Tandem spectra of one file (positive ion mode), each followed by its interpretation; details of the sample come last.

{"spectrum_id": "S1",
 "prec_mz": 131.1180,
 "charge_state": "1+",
 "peaks": [[114.0914,100.0,"C6H12NO+ (NH3 lost)"],[72.0810,43.1,"C4H10N+ (C2H5NO lost)"],[86.0965,32.0,"C5H12N+ (CH3NO lost)"],[131.1181,15.1,"C6H15N2O+ precursor"],[72.0446,8.9,"C3H6NO+ (C3H9N lost)"],[115.0947,6.7],[70.0654,4.9],[84.0808,4.3,"C5H10N+ (CH5NO lost)"],[69.0702,2.9],[73.0650,2.8]]}
-> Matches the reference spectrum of N-acetylputrescine. Formula C6H14N2O, ion [M+H]+, structure CC(=O)NCCCCN. (Carboximidic acids and derivatives). Retention 0.3 min.

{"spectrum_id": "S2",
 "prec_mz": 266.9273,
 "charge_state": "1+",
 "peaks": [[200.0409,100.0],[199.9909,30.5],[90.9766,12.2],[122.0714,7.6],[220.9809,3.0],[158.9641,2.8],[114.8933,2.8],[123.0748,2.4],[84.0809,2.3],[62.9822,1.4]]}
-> Not annotated. Retention 0.2 min.

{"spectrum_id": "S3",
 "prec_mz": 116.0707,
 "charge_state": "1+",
 "peaks": [[70.0654,100.0,"C4H8N+ (CH2O2 lost)"],[116.0706,25.7,"C5H10NO2+ precursor"],[86.0964,24.1],[100.1120,19.7],[72.0810,5.8,"C4H10N+ (CO2 lost)"],[71.0687,4.3],[72.0281,2.1],[99.0916,2.0],[74.9377,1.9],[75.9355,1.8]]}
-> C5H10NO2+; most likely C5H9NO2 as [M+H]+. No structure assigned. Class: Carboxylic acids and derivatives. (p = 0.95). Retention 0.2 min.
Possible structures for C5H9NO2 [M+H]+ (probability): Proline, O=C(O)C1CCCN1 0.16; Allylglycine, C=CCC(N)C(=O)O 0.11; 4-methylazetidine-2-carboxylic acid, CC1CC(C(=O)O)N1 0.06; 2-(prop-1-enylamino)acetic acid, CC=CNCC(=O)O 0.03; other 0.64

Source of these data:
Organism or sample type: Homo sapiens
Acquired on: Q Exactive
Preparation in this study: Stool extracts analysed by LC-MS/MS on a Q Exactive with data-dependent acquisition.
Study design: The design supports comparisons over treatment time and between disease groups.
Sample metadata: material: feces; clinical group: ulcerative colitis; time: week 1
Data set: Untargeted Metabolomics Samples UCSD
Accession: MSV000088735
